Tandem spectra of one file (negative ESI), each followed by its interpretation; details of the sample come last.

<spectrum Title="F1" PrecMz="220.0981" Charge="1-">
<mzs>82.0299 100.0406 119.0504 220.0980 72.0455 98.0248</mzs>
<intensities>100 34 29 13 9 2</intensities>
<label>"C4H4NO- loss of C8H10O2" "C4H6NO2- loss of C8H8O" "C8H7O- loss of C4H7NO2" "C12H14NO3- (precursor)" "C3H6NO- loss of C9H8O2" ""</label>
</spectrum>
Composition C12H14NO3-; not identified further. Likely class: Phenols. (p = 1.00). Energy setting: 27.5.

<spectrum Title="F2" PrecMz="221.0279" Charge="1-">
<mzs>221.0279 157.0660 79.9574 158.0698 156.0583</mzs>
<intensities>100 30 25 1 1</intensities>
<label>"C11H9O3S- (precursor)" "C11H9O- loss of O2S" "" "" ""</label>
</spectrum>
Ion C11H9O3S-, likely [M-H]- of C11H10O3S; structure open. (p = 1.00). Energy setting: 27.5.
Structure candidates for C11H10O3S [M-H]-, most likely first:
0.24 2-methylnaphthalene-1-sulfonic acid, Cc1ccc2ccccc2c1S(=O)(=O)O
0.05 4-Methyl-1-naphthalenesulfonic acid, Cc1ccc(S(=O)(=O)O)c2ccccc12
0.04 6-methylnaphthalene-2-sulfonic acid, Cc1ccc2cc(S(=O)(=O)O)ccc2c1
0.04 5-methylnaphthalene-1-sulfonic acid, Cc1cccc2c(S(=O)(=O)O)cccc12
0.63 none of these

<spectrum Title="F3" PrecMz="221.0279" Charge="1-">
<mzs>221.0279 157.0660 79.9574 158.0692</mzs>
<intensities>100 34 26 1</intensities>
<label>"C11H9O3S- (precursor)" "C11H9O- loss of O2S" "" ""</label>
</spectrum>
Ion C11H9O3S-, likely [M-H]- of C11H10O3S; structure open. (p = 1.00). Energy setting: 27.5.
Structure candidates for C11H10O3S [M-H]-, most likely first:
0.24 2-methylnaphthalene-1-sulfonic acid, Cc1ccc2ccccc2c1S(=O)(=O)O
0.05 4-Methyl-1-naphthalenesulfonic acid, Cc1ccc(S(=O)(=O)O)c2ccccc12
0.04 6-methylnaphthalene-2-sulfonic acid, Cc1ccc2cc(S(=O)(=O)O)ccc2c1
0.04 5-methylnaphthalene-1-sulfonic acid, Cc1cccc2c(S(=O)(=O)O)cccc12
0.63 none of these

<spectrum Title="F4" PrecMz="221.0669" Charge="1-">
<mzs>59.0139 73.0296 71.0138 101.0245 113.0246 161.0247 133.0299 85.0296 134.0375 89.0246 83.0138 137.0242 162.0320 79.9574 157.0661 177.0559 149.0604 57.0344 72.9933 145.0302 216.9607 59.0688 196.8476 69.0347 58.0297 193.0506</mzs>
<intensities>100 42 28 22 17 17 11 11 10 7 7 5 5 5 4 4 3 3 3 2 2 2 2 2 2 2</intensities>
<label>"C2H3O2- loss of C6H10O5" "C3H5O2- loss of C5H8O5" "C3H3O2- loss of C5H10O5" "C4H5O3- loss of C4H8O4" "C5H5O3- loss of C3H8O4" "" "" "C4H5O2- loss of C4H8O5" "" "C3H5O3- loss of C5H8O4" "C4H3O2- loss of C4H10O5" "C7H5O3- loss of CH8O4" "" "" "" "" "" "" "" "" "" "" "" "" "" ""</label>
</spectrum>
Ion C8H13O7-, likely [M-H]- of C8H14O7; structure open. (p = 0.94). Energy setting: 27.5.
Structure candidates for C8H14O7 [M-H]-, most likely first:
0.11 CC(=O)OC(C(=O)CO)C(O)C(O)CO (in silico)
0.03 [(3S,4R,5R)-3,4,5,6-tetrahydroxy-2-oxohexyl] acetate, CC(=O)OCC(=O)C(O)C(O)C(O)CO
0.86 none of these

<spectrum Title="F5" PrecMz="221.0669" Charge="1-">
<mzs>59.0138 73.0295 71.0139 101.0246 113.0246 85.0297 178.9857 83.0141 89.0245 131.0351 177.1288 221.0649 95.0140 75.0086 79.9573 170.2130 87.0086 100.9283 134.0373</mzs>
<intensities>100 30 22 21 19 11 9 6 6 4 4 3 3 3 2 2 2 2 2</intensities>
<label>"C2H3O2- loss of C6H10O5" "C3H5O2- loss of C5H8O5" "C3H3O2- loss of C5H10O5" "C4H5O3- loss of C4H8O4" "C5H5O3- loss of C3H8O4" "C4H5O2- loss of C4H8O5" "" "C4H3O2- loss of C4H10O5" "C3H5O3- loss of C5H8O4" "C5H7O4- loss of C3H6O3" "" "C8H13O7- (precursor)" "" "" "" "" "" "" ""</label>
</spectrum>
Ion C8H13O7-, likely [M-H]- of C8H14O7; structure open. (p = 0.97). Energy setting: 27.5.
Structure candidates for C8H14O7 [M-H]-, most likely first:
0.11 CC(=O)OC(C(=O)CO)C(O)C(O)CO (in silico)
0.03 [(3S,4R,5R)-3,4,5,6-tetrahydroxy-2-oxohexyl] acetate, CC(=O)OCC(=O)C(O)C(O)C(O)CO
0.86 none of these

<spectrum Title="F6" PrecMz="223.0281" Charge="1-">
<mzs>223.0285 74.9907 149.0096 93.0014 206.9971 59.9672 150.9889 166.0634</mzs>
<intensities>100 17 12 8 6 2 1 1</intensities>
<label>"C7H11O6S- (precursor)" "C2H3OS- loss of C5H8O5" "C4H5O6- loss of C3H6S" "C2H5O2S- loss of C5H6O4" "C6H7O6S- loss of CH4" "" "" ""</label>
</spectrum>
Formula only (level 4): C7H12O6S, [M-H]-. Energy setting: 27.5.

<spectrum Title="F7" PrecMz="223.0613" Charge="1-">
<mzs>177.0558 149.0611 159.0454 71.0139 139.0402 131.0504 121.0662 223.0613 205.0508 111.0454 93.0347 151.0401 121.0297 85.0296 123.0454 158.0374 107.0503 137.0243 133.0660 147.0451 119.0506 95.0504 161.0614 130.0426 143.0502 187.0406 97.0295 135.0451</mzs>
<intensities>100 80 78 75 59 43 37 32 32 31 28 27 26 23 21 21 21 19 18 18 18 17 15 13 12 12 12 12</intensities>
<label>"C10H9O3- loss of CH2O2" "C9H9O2- loss of C2H2O3" "C10H7O2- loss of CH2O2 + H2O" "C3H3O2- loss of C8H8O3" "C7H7O3- loss of C4H4O2" "C9H7O- loss of C2H4O4" "C8H9O- loss of C3H2O4" "C11H11O5- (precursor)" "C11H9O4- loss of H2O" "C6H7O2- loss of C5H4O3" "C6H5O- loss of C5H6O4" "C8H7O3- loss of C3H4O2" "C7H5O2- loss of C4H6O3" "C4H5O2- loss of C7H6O3" "C7H7O2- loss of C4H4O3" "C10H6O2-•" "C7H7O- loss of C4H4O4" "C7H5O3- loss of C4H6O2" "C9H9O- loss of C2H2O4" "C9H7O2- loss of C2H4O3" "C8H7O- loss of C3H4O4" "C6H7O- loss of C5H4O4" "C10H9O2- loss of CH2O3" "C9H6O-•" "C10H7O- loss of CH4O4" "C11H7O3- loss of 2 H2O" "C5H5O2- loss of C6H6O3" "C8H7O2- loss of C3H4O3"</label>
</spectrum>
Composition C11H11O5-; not identified further. (p = 1.00). Energy setting: 27.5.

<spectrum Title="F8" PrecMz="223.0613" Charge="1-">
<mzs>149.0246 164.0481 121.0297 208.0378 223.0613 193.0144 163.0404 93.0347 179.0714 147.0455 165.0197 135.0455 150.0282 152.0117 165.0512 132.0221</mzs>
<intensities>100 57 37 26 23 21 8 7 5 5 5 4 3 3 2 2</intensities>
<label>"C8H5O3- loss of C3H6O2" "C9H8O3-•" "C7H5O2- loss of C4H6O3" "C10H8O5-•" "C11H11O5- (precursor)" "C9H5O5- loss of C2H6" "C9H7O3- coumarate" "C6H5O- loss of C5H6O4" "C10H11O3- loss of CO2" "" "C8H5O4- loss of C3H6O" "C8H7O2- loss of C3H4O3" "" "" "" ""</label>
</spectrum>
Level 2: Sinapic acid | C11H12O5 | [M-H]- | COc1cc(C=CC(=O)O)cc(OC)c1O. Energy setting: 27.5.

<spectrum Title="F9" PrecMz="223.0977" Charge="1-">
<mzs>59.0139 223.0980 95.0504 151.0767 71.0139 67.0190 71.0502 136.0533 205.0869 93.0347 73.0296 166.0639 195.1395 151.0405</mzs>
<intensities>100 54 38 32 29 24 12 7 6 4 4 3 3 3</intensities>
<label>"C2H3O2- loss of C10H12O2" "C12H15O4- (precursor)" "C6H7O- loss of C6H8O3" "C9H11O2- loss of C3H4O2" "C3H3O2- loss of C9H12O2" "C4H3O- loss of C8H12O3" "C4H7O- loss of C8H8O3" "" "C12H13O3- loss of H2O" "C6H5O- loss of C6H10O3" "" "" "" ""</label>
</spectrum>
Composition C12H15O4-; not identified further. (p = 1.00). Energy setting: 27.5.

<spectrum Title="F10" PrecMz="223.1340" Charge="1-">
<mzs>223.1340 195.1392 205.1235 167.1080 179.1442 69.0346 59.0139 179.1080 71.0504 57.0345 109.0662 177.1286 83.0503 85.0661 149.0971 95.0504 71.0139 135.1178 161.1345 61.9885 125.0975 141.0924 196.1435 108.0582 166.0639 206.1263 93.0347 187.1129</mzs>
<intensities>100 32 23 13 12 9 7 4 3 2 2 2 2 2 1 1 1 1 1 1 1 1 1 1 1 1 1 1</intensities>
<label>"C13H19O3- (precursor)" "C12H19O2- loss of CO" "C13H17O2- loss of H2O" "C10H15O2- loss of C3H4O" "C12H19O- loss of CO2" "C4H5O- loss of C9H14O2" "C2H3O2- loss of C11H16O" "C11H15O2- loss of C2H4O" "C4H7O- loss of C9H12O2" "C3H5O- loss of C10H14O2" "C7H9O- loss of C6H10O2" "C12H17O- loss of CH2O2" "C5H7O- loss of C8H12O2" "C5H9O- loss of C8H10O2" "C10H13O- loss of C3H6O2" "C6H7O- loss of C7H12O2" "" "" "" "" "" "" "" "" "" "" "" ""</label>
</spectrum>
Composition C13H19O3-; not identified further. (p = 1.00). Energy setting: 27.5.

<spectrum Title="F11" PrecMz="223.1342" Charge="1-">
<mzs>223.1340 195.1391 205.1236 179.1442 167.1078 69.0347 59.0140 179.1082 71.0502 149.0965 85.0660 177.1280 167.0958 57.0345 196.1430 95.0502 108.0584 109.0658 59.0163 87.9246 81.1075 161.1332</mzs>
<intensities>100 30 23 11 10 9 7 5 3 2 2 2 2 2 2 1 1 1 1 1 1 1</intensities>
<label>"C13H19O3- (precursor)" "C12H19O2- loss of CO" "C13H17O2- loss of H2O" "C12H19O- loss of CO2" "C10H15O2- loss of C3H4O" "C4H5O- loss of C9H14O2" "C2H3O2- loss of C11H16O" "C11H15O2- loss of C2H4O" "C4H7O- loss of C9H12O2" "C10H13O- loss of C3H6O2" "C5H9O- loss of C8H10O2" "C12H17O- loss of CH2O2" "" "C3H5O- loss of C10H14O2" "" "C6H7O- loss of C7H12O2" "" "C7H9O- loss of C6H10O2" "" "" "" ""</label>
</spectrum>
Composition C13H19O3-; not identified further. (p = 1.00). Energy setting: 27.5.

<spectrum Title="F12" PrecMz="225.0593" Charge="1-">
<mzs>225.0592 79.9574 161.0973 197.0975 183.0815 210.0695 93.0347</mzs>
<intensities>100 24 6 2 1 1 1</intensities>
<label>"C11H13O3S- (precursor)" "" "C11H13O- loss of O2S" "" "" "" ""</label>
</spectrum>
Ion C11H13O3S-, likely [M-H]- of C11H14O3S; structure open. (p = 0.99). Energy setting: 27.5.
Structure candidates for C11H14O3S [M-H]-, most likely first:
0.15 O=S(=O)(O)c1ccccc1C1CCCC1 (in silico)
0.85 none of these

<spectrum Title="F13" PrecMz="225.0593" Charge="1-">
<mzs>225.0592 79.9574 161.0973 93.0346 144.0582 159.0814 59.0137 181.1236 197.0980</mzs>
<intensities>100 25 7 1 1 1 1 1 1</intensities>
<label>"C11H13O3S- (precursor)" "" "C11H13O- loss of O2S" "" "" "" "" "" ""</label>
</spectrum>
Ion C11H13O3S-, likely [M-H]- of C11H14O3S; structure open. Likely class: Benzene and substituted derivatives. (p = 0.99). Energy setting: 27.5.
Structure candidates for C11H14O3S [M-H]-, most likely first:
0.15 O=S(=O)(O)c1ccccc1C1CCCC1 (in silico)
0.85 none of these

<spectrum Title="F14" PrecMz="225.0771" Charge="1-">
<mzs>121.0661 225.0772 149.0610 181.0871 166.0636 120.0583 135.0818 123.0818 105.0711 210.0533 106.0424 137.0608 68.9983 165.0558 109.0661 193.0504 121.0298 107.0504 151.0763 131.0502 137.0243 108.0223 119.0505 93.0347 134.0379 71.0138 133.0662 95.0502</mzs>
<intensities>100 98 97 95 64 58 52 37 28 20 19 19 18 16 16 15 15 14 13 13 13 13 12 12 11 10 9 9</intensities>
<label>"C8H9O- loss of C3H4O4" "C11H13O5- (precursor)" "C9H9O2- loss of C2H4O3" "C10H13O3- loss of CO2" "C9H10O3-•" "C8H8O-•" "C9H11O- loss of C2H2O4" "C8H11O- loss of C3H2O4" "C8H9- loss of C3H4O5" "C10H10O5-•" "C7H6O-•" "C8H9O2- loss of C3H4O3" "C3HO2- loss of C8H12O3" "C9H9O3- loss of C2H4O2" "C7H9O- loss of C4H4O4" "C10H9O4- loss of CH4O" "C7H5O2- loss of C4H8O3" "C7H7O- loss of C4H6O4" "C9H11O2- loss of C2H2O3" "C9H7O- loss of C2H6O4" "C7H5O3- loss of C4H8O2" "C6H4O2-•" "C8H7O- loss of C3H6O4" "C6H5O- loss of C5H8O4" "C8H6O2-•" "C3H3O2- loss of C8H10O3" "C9H9O- loss of C2H4O4" "C6H7O- loss of C5H6O4"</label>
</spectrum>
Composition C11H13O5-; not identified further. (p = 1.00). Energy setting: 27.5.

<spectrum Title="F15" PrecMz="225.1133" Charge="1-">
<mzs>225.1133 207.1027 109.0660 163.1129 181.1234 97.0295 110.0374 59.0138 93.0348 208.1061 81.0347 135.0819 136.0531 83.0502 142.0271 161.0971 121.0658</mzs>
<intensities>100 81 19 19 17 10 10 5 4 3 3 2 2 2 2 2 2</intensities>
<label>"C12H17O4- (precursor)" "C12H15O3- loss of H2O" "C7H9O- loss of C5H8O3" "C11H15O- loss of CH2O3" "C11H17O2- loss of CO2" "C5H5O2- loss of C7H12O2" "C6H6O2-•" "C2H3O2- loss of C10H14O2" "C6H5O- loss of C6H12O3" "" "" "C9H11O- loss of C3H6O3" "" "" "" "C11H13O- loss of CH2O2 + H2O" ""</label>
</spectrum>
Level 3: related to the [M-H]- ion of 4-Oxododecanedioic acid, O=C(O)CCCCCCCC(=O)CCC(=O)O, with -H2O (-18.0106 Da). (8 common, 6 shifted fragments) That gives C12H17O4-. Treat the relationship as a lead only. Energy setting: 27.5.

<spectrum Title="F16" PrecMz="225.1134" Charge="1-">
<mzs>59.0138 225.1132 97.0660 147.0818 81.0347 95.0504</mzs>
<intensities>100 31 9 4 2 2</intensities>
<label>"C2H3O2- loss of C10H14O2" "C12H17O4- (precursor)" "C6H9O- loss of C6H8O3" "" "" ""</label>
</spectrum>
Ion C12H17O4-, likely [M-H]- of C12H18O4; structure open. (p = 0.99). Energy setting: 27.5.
Structure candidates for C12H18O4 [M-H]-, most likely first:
0.42 12-hydroxyjasmonic acid, O=C(O)CC1CCC(=O)C1CC=CCCO
0.06 4'-hydroxyjasmonic acid, CC(O)C=CCC1C(=O)CCC1CC(=O)O
0.52 none of these

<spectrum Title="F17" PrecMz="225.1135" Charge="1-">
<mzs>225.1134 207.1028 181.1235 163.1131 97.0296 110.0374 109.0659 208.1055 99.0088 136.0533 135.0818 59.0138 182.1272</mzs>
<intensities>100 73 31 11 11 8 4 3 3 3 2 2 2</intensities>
<label>"C12H17O4- (precursor)" "C12H15O3- loss of H2O" "C11H17O2- loss of CO2" "C11H15O- loss of CH2O3" "C5H5O2- loss of C7H12O2" "" "C7H9O- loss of C5H8O3" "" "" "" "C9H11O- loss of C3H6O3" "C2H3O2- loss of C10H14O2" ""</label>
</spectrum>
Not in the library, but it fragments like 5-(4-methyl-5-oxo-2H-furan-3-yl)pentanoic acid (CC1=C(CCCCC(=O)O)COC1=O) offset by +28.0313 = +C2H4. 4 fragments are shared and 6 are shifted. Formula C12H18O4, [M-H]-. Treat the relationship as a lead only. Energy setting: 27.5.

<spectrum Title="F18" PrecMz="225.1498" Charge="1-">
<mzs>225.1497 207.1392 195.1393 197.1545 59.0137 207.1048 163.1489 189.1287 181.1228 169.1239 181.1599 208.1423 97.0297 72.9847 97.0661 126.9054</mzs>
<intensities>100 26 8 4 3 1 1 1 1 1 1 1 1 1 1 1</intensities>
<label>"C13H21O3- (precursor)" "C13H19O2- loss of H2O" "C12H19O2- loss of CH2O" "C12H21O2- loss of CO" "C2H3O2- loss of C11H18O" "" "C12H19- loss of CH2O3" "C13H17O- loss of 2 H2O" "C11H17O2- loss of C2H4O" "C10H17O2- loss of C3H4O" "C12H21O- loss of CO2" "" "" "" "" ""</label>
</spectrum>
Ion C13H21O3-, likely [M-H]- of C13H22O3; structure open. (p = 0.99). Energy setting: 27.5.

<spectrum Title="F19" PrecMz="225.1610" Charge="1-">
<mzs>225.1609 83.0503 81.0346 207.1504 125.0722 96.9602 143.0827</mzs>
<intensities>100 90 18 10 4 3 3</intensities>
<label>"C12H21N2O2- (precursor)" "C5H7O- loss of C7H14N2O" "C5H5O- loss of C7H16N2O" "C12H19N2O- loss of H2O" "C6H9N2O- loss of C6H12O" "" ""</label>
</spectrum>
Ion C12H21N2O2-, likely [M-H]- of C12H22N2O2; structure open. (p = 0.99). Energy setting: 27.5.

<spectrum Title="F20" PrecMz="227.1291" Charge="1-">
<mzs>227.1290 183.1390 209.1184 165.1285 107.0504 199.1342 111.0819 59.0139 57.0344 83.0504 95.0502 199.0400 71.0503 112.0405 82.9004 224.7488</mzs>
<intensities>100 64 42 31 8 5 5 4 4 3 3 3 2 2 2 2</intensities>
<label>"C12H19O4- (precursor)" "C11H19O2- loss of CO2" "C12H17O3- loss of H2O" "C11H17O- loss of CH2O3" "C7H7O- loss of C5H12O3" "C11H19O3- loss of CO" "C7H11O- loss of C5H8O3" "C2H3O2- loss of C10H16O2" "C3H5O- loss of C9H14O3" "C5H7O- loss of C7H12O3" "C6H7O- loss of C6H12O3" "" "" "" "" ""</label>
</spectrum>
Composition C12H19O4-; not identified further. Likely class: Fatty Acyls. (p = 1.00). Energy setting: 27.5.

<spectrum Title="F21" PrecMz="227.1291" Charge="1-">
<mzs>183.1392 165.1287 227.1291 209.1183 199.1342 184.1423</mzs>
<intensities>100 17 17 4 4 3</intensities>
<label>"C11H19O2- loss of CO2" "C11H17O- loss of CH2O3" "C12H19O4- (precursor)" "C12H17O3- loss of H2O" "" ""</label>
</spectrum>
Composition C12H19O4-; not identified further. (p = 1.00). Energy setting: 27.5.

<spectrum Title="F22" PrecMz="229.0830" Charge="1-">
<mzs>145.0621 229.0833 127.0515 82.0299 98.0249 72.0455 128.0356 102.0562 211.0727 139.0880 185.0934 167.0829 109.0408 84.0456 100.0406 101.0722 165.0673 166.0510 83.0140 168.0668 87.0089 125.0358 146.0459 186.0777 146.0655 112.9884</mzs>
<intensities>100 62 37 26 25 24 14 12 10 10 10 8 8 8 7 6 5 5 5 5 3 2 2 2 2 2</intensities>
<label>"C5H9N2O3- loss of C4H4O2" "C9H13N2O5- (precursor)" "C5H7N2O2- loss of C4H6O3" "C4H4NO- loss of C5H9NO4" "C4H4NO2- loss of C5H9NO3" "C3H6NO- loss of C6H7NO4" "C5H6NO3- loss of C4H7NO2" "C4H8NO2- loss of C5H5NO3" "C9H11N2O4- loss of H2O" "C7H11N2O- loss of C2H2O4" "C8H13N2O3- loss of CO2" "C8H11N2O2- loss of CH2O3" "C5H5N2O- loss of C4H8O4" "C4H6NO- loss of C5H7NO4" "C4H6NO2- loss of C5H7NO3" "C4H9N2O- loss of C5H4O4" "C8H9N2O2- loss of CH2O2 + H2O" "C8H8NO3- loss of CH5NO2" "C4H3O2- loss of C5H10N2O3" "C8H10NO3- loss of CH3NO2" "" "" "" "" "" ""</label>
</spectrum>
Ion C9H13N2O5-, likely [M-H]- of C9H14N2O5; structure open. (p = 1.00). Energy setting: 27.5.
Structure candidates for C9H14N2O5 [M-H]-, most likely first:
0.15 NC(=O)CCC(NC(=O)CCC=O)C(=O)O (in silico)
0.85 none of these

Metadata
Organism listed for the study: Leonurus japonicus
Acquired on: Q Exactive
Dataset: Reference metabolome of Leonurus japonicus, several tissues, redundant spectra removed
